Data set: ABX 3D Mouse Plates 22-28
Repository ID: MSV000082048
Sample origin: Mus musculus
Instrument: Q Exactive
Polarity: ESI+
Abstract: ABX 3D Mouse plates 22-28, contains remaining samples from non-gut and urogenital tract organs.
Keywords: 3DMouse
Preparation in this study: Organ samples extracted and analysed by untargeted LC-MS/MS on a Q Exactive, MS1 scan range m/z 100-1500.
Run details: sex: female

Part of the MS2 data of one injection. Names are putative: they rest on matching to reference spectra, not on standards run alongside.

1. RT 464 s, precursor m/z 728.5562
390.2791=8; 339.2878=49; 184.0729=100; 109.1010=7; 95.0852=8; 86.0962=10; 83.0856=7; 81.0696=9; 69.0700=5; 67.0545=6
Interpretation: The ion is C41H79NO7P+. Likely class: Glycerophospholipids. (p = 0.91).
Annotated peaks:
- 390.2791: C27H36NO+
- 339.2878: C21H39O3+
- 184.0729: C5H15NO4P+
- 109.1010: C8H13+
- 95.0852: C7H11+
- 86.0962: C5H12N+
- 83.0856: C6H11+
- 81.0696: C6H9+
- 69.0700: C5H9+
- 67.0545: C5H7+

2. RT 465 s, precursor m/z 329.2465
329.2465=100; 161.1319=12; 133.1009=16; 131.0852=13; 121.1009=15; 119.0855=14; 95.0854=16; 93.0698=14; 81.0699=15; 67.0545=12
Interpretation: The ion is C22H33O2+. Likely class: Fatty Acyls. (p = 1.00).
Annotated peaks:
- 329.2465: C22H33O2+ precursor
- 161.1319: C12H17+ (C10H16O2 lost)
- 133.1009: C10H13+ (C12H20O2 lost)
- 131.0852: C10H11+ (C12H22O2 lost)
- 121.1009: C9H13+
- 119.0855: C9H11+
- 95.0854: C7H11+
- 93.0698: C7H9+
- 81.0699: C6H9+
- 67.0545: C5H7+

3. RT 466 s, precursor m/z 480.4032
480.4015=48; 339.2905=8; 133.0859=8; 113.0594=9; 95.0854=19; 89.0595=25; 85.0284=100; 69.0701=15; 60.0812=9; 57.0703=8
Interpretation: The ion is C29H54NO4+. Likely class: Fatty Acyls. (p = 1.00).
Annotated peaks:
- 480.4015: C29H54NO4+ precursor
- 113.0594: C6H9O2+
- 95.0854: C7H11+
- 85.0284: C4H5O2+
- 69.0701: C5H9+
- 60.0812: C3H10N+
- 57.0703: C4H9+

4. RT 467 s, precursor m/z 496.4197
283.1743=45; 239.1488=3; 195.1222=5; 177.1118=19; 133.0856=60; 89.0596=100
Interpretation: Ion C26H58NO7+, likely [M+NH4]+ of C26H54O7; structure open. Likely class: Organooxygen compounds. (p = 0.92).
Annotated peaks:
- 283.1743: C12H27O7+
- 195.1222: C8H19O5+
Chance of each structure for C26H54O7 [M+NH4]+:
- 3,6,9,12,15,18-Hexaoxadotriacontan-1-ol, CCCCCCCCCCCCCCOCCOCCOCCOCCOCCOCCO 0.30
- CCCCCCCCCCCCC(C)OCCOCCOCCOCCOCCOCCO (in silico) 0.07
- something else 0.63

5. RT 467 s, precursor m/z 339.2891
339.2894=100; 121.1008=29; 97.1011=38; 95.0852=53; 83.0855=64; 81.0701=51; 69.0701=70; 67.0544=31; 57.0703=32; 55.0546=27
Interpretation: The ion is C21H39O3+. Likely class: Glycerolipids. (p = 1.00).
Annotated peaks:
- 339.2894: C21H39O3+ precursor
- 121.1008: C9H13+
- 97.1011: C7H13+
- 95.0852: C7H11+
- 83.0855: C6H11+
- 81.0701: C6H9+
- 69.0701: C5H9+
- 67.0544: C5H7+
- 57.0703: C4H9+
- 55.0546: C4H7+

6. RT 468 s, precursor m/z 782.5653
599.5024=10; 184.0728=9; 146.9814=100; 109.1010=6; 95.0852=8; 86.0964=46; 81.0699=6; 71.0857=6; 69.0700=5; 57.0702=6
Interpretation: [M+Na]+ of PC 34:1, C42H82NO8P. (p = 0.92).
Annotated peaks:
- 146.9814: C2H5NaO4P+
- 109.1010: C8H13+
- 95.0852: C7H11+
- 86.0964: C5H12N+
- 81.0699: C6H9+
- 71.0857: C5H11+
- 69.0700: C5H9+
- 57.0702: C4H9+

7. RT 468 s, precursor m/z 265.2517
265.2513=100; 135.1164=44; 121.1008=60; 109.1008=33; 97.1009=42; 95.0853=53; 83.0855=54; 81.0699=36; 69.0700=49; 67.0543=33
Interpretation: The ion is C18H33O+. Likely class: Fatty Acyls. (p = 1.00).
Annotated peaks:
- 265.2513: C18H33O+ precursor
- 135.1164: C10H15+ (C8H18O lost)
- 121.1008: C9H13+ (C9H20O lost)
- 109.1008: C8H13+ (C10H20O lost)
- 97.1009: C7H13+ (C11H20O lost)
- 95.0853: C7H11+ (C11H22O lost)
- 83.0855: C6H11+ (C12H22O lost)
- 81.0699: C6H9+ (C12H24O lost)
- 69.0700: C5H9+ (C13H24O lost)
- 67.0543: C5H7+ (C13H26O lost)

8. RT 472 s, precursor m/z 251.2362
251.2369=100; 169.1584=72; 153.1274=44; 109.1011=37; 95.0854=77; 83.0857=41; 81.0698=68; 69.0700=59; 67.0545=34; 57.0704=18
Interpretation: The ion is C17H31O+. Likely class: Organooxygen compounds. (p = 1.00).
Annotated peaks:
- 251.2369: C17H31O+ precursor
- 169.1584: C11H21O+ (C6H10 lost)
- 153.1274: C10H17O+ (C7H14 lost)
- 109.1011: C8H13+ (C9H18O lost)
- 95.0854: C7H11+ (C10H20O lost)
- 83.0857: C6H11+ (C11H20O lost)
- 81.0698: C6H9+ (C11H22O lost)
- 69.0700: C5H9+ (C12H22O lost)
- 67.0545: C5H7+ (C12H24O lost)
- 57.0704: C4H9+ (C13H22O lost)

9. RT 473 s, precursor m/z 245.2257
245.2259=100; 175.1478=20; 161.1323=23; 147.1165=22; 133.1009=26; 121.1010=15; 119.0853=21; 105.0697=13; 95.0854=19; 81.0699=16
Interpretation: The ion is C18H29+. (p = 1.00).
Annotated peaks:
- 245.2259: C18H29+ precursor
- 175.1478: C13H19+ (C5H10 lost)
- 161.1323: C12H17+ (C6H12 lost)
- 147.1165: C11H15+ (C7H14 lost)
- 133.1009: C10H13+ (C8H16 lost)
- 121.1010: C9H13+ (C9H16 lost)
- 119.0853: C9H11+ (C9H18 lost)
- 105.0697: C8H9+ (C10H20 lost)
- 95.0854: C7H11+ (C11H18 lost)
- 81.0699: C6H9+ (C12H20 lost)

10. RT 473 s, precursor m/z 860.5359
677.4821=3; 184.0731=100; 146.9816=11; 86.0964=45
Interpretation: Not annotated.

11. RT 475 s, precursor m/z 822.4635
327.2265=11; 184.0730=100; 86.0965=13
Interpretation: Not annotated.

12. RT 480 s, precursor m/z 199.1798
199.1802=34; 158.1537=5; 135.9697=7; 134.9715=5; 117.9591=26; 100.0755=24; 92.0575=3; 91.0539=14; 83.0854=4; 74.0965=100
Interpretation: Ion C11H23N2O+, likely [M+H]+ of C11H22N2O; structure open. Likely class: Organic carbonic acids and derivatives. (p = 0.95).
Annotated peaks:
- 199.1802: C11H23N2O+ precursor
- 158.1537: C9H20NO+ (C2H3N lost)
- 100.0755: C5H10NO+ (C6H13N lost)
- 91.0539: C7H7+ (C4H16N2O lost)
- 74.0965: C4H12N+ (C7H11NO lost)
Chance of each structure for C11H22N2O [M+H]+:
- 3-cyclohexyl-1,1-diethylurea, CCN(CC)C(=O)NC1CCCCC1 0.38
- something else 0.62

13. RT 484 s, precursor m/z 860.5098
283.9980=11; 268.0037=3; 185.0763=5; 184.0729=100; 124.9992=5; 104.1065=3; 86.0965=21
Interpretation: Not annotated.

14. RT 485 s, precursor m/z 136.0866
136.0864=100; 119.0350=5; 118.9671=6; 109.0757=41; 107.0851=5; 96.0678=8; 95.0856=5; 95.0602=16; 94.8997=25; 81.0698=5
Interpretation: The ion is C7H10N3+. (p = 1.00).
Annotated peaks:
- 136.0864: C7H10N3+ precursor
- 109.0757: C6H9N2+ (HCN lost)
- 95.0602: C5H7N2+ (C2H3N lost)
- 81.0698: C6H9+ (CHN3 lost)

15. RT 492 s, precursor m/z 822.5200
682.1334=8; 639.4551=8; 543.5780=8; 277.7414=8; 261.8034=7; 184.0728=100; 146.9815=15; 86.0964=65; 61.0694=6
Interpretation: Unknown.

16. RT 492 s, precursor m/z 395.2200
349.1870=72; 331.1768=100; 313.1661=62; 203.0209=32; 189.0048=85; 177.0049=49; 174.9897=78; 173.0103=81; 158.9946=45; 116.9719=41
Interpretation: No annotation.

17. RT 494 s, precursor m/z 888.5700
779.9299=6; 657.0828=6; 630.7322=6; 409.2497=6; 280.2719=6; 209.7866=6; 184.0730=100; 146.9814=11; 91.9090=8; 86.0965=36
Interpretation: Unknown.

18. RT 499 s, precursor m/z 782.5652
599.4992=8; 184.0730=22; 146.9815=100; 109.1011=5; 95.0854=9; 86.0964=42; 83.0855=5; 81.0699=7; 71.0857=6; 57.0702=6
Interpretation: [M+Na]+ of PC 34:1, C42H82NO8P. (p = 0.93).
Annotated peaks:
- 599.4992: C37H68NaO4+ (C5H14NO4P lost)
- 146.9815: C2H5NaO4P+
- 109.1011: C8H13+
- 95.0854: C7H11+
- 86.0964: C5H12N+
- 83.0855: C6H11+
- 81.0699: C6H9+
- 71.0857: C5H11+
- 57.0702: C4H9+

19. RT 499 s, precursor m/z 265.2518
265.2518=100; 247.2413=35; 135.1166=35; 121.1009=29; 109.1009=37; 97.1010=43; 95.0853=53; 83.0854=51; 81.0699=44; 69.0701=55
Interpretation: [M+H-H2O]+ of FA 18:1, C18H34O2; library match, given at the level the spectrum supports. Double-bond position and branching are not determined. Compound class: fatty acid.
Annotated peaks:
- 265.2518: C18H33O+ precursor
- 247.2413: C18H31+ (H2O lost)
- 135.1166: C10H15+ (C8H18O lost)
- 121.1009: C9H13+ (C9H20O lost)
- 109.1009: C8H13+ (C10H20O lost)
- 97.1010: C7H13+ (C11H20O lost)
- 95.0853: C7H11+ (C11H22O lost)
- 83.0854: C6H11+ (C12H22O lost)
- 81.0699: C6H9+ (C12H24O lost)
- 69.0701: C5H9+ (C13H24O lost)

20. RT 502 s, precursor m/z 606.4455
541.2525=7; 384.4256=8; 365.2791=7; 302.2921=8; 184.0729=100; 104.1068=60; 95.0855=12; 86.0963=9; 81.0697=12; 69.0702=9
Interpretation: Level 3: LPC 24:1 | C32H64NO7P | [M+H]+.
Annotated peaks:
- 184.0729: C5H15NO4P+
- 104.1068: C5H14NO+
- 95.0855: C7H11+
- 86.0963: C5H12N+
- 81.0697: C6H9+
- 69.0702: C5H9+

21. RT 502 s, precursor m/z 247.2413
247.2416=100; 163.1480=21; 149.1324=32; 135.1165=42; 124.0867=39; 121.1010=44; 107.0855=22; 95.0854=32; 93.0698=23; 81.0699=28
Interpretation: The ion is C18H31+. (p = 1.00).
Annotated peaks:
- 247.2416: C18H31+ precursor
- 163.1480: C12H19+ (C6H12 lost)
- 149.1324: C11H17+ (C7H14 lost)
- 135.1165: C10H15+ (C8H16 lost)
- 121.1010: C9H13+ (C9H18 lost)
- 107.0855: C8H11+ (C10H20 lost)
- 95.0854: C7H11+ (C11H20 lost)
- 93.0698: C7H9+ (C11H22 lost)
- 81.0699: C6H9+ (C12H22 lost)

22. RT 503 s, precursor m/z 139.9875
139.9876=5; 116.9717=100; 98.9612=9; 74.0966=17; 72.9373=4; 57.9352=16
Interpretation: Not annotated.

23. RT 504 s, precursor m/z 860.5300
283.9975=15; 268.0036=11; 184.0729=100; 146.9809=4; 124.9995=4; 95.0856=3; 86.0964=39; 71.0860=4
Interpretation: Unknown.

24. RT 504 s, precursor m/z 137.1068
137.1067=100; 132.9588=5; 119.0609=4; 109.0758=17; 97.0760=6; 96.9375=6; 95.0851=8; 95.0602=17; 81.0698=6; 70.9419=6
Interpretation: Ion C8H13N2+, likely [M+H]+ of C8H12N2; structure open. (p = 0.90).
Annotated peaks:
- 137.1067: C8H13N2+ precursor
- 109.0758: C6H9N2+ (C2H4 lost)
- 97.0760: C5H9N2+ (C3H4 lost)
- 95.0851: C7H11+ (CH2N2 lost)
- 95.0602: C5H7N2+ (C3H6 lost)
- 81.0698: C6H9+ (C2H4N2 lost)
Chance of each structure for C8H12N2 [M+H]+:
- 2-Methyl-3-propylpyrazine, CCCc1nccnc1C 0.09
- 2-Methyl-5-propylpyrazine, CCCc1cnc(C)cn1 0.04
- something else 0.87

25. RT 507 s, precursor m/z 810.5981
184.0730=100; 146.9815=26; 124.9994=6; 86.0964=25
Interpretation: Ion C46H85NO8P+, likely [M+H]+ of C46H84NO8P; structure open. Likely class: Glycerophospholipids. (p = 0.93).
Annotated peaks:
- 184.0730: C5H15NO4P+
- 124.9994: C2H6O4P+
- 86.0964: C5H12N+

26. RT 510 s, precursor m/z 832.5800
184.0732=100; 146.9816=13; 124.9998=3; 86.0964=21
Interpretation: Ion C48H83NO8P+, likely [M+H]+ of C48H82NO8P; structure open. Likely class: Glycerophospholipids. (p = 0.97).
Annotated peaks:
- 184.0732: C5H15NO4P+
- 86.0964: C5H12N+

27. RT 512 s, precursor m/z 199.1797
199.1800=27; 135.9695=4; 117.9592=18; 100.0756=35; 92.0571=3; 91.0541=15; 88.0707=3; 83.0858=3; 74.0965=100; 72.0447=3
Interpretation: Ion C11H23N2O+, likely [M+H]+ of C11H22N2O; structure open. Likely class: Organic carbonic acids and derivatives. (p = 0.95).
Annotated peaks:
- 199.1800: C11H23N2O+ precursor
- 100.0756: C5H10NO+ (C6H13N lost)
- 91.0541: C7H7+ (C4H16N2O lost)
- 74.0965: C4H12N+ (C7H11NO lost)
Chance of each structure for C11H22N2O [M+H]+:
- 3-cyclohexyl-1,1-diethylurea, CCN(CC)C(=O)NC1CCCCC1 0.38
- something else 0.62

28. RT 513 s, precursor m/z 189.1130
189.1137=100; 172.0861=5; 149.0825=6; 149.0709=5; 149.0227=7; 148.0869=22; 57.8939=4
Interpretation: The ion is C10H13N4+. (p = 1.00).
Annotated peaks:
- 189.1137: C10H13N4+ precursor
- 172.0861: C10H10N3+ (NH3 lost)
- 149.0825: C7H9N4+ (C3H4 lost)
- 148.0869: C8H10N3+ (C2H3N lost)

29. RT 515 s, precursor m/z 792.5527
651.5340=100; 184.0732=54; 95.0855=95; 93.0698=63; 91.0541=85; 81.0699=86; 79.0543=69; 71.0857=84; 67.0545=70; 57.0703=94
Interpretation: The ion is C45H79NO8P+. Likely class: Glycerophospholipids. (p = 1.00).
Annotated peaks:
- 651.5340: C43H71O4+ (C2H8NO4P lost)
- 184.0732: C5H15NO4P+
- 95.0855: C7H11+
- 93.0698: C7H9+
- 91.0541: C7H7+
- 81.0699: C6H9+
- 79.0543: C6H7+
- 71.0857: C5H11+
- 67.0545: C5H7+
- 57.0703: C4H9+

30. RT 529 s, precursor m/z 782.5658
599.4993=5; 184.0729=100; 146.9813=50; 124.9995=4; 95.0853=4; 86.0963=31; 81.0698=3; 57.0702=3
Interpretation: The ion is C42H82NNaO8P+. Likely class: Glycerophospholipids. (p = 0.95).
Annotated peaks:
- 599.4993: C37H68NaO4+ (C5H14NO4P lost)
- 146.9813: C2H5NaO4P+
- 95.0853: C7H11+
- 86.0963: C5H12N+
